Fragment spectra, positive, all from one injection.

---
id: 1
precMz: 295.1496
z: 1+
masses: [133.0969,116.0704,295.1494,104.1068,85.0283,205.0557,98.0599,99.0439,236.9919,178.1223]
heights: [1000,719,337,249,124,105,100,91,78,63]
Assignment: Likely formula C11H22N2O7 ([M+H]+, ion C11H23N2O7+). Estimated probability 0.81. Retention time: 0.2 min.
Peaks: m/z 85.0283 C4H5O2+; m/z 98.0599 C5H8NO+; m/z 99.0439 C5H7O2+; m/z 104.1068 C5H14NO+; m/z 116.0704 C5H10NO2+; m/z 133.0969 C5H13N2O2+; m/z 295.1494 C11H23N2O7+ (precursor)

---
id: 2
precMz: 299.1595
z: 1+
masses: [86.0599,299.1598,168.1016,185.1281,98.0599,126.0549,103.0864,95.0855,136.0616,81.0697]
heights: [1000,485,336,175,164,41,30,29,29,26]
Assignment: Tentative composition C14H23N2O5+. Estimated probability 0.71. Retention time: 0.6 min.
Peaks: m/z 86.0599 C4H8NO+; m/z 98.0599 C5H8NO+; m/z 126.0549 C6H8NO2+; m/z 168.1016 C9H14NO2+; m/z 185.1281 C9H17N2O2+; m/z 299.1598 C14H23N2O5+ (precursor)

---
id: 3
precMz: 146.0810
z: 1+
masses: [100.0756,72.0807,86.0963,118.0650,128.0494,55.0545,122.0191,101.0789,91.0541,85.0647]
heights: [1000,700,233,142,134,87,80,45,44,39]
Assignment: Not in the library, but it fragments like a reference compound (CCCC(NC(C)=O)C(=O)O) offset by -14.0157 = -CH2. Likely C6H11NO3, observed as [M+H]+. The scaffold is a hypothesis. Retention time: 0.7 min.
Peaks: m/z 55.0545 C4H7+ (C2H5NO3 lost); m/z 72.0807 C4H10N+ (C2H2O3 lost); m/z 85.0647 C5H9O+ (CH3NO2 lost); m/z 100.0756 C5H10NO+ (CH2O2 lost)

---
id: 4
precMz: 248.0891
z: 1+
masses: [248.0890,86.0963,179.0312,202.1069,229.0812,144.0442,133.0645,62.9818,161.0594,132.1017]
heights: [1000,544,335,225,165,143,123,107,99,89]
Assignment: Likely formula C11H15NO4 ([M+Na]+, ion C11H15NNaO4+). Class: Carboxylic acids and derivatives. Another ion of the same compound would help confirm this. Estimated probability 0.90. Retention time: 2.0 min.
Peaks: m/z 86.0963 C5H12N+; m/z 133.0645 C9H9O+; m/z 144.0442 C9H6NO+; m/z 161.0594 C10H9O2+ (CH6NNaO2 lost); m/z 179.0312 C7H8NaO4+ (C4H7N lost); m/z 248.0890 C11H15NNaO4+ (precursor)

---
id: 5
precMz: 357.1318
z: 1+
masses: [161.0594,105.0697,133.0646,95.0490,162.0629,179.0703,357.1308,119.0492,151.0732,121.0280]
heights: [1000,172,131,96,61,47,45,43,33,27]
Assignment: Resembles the [M+H]+ spectrum of Methyl 2-hydroxy-4-[(2-hydroxy-4-methoxy-3,6-dimethylbenzoyl)oxy]-3,6-dimethylbenzoate (COC(=O)c1c(C)cc(OC(=O)c2c(C)cc(OC)c(C)c2O)c(C)c1O, m/z 375.1438); the precursor differs by -H2O. Ion formula C20H21O6+. The scaffold is a hypothesis. Retention time: 2.2 min.
Peaks: m/z 105.0697 C8H9+; m/z 119.0492 C8H7O+; m/z 161.0594 C10H9O2+; m/z 179.0703 C10H11O3+; m/z 357.1308 C20H21O6+ (precursor)

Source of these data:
Acquired on: Q Exactive
Run type: pooled QC
Method: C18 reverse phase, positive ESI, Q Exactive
Data set: Chemical and Genetic Fungal Diversity
Repository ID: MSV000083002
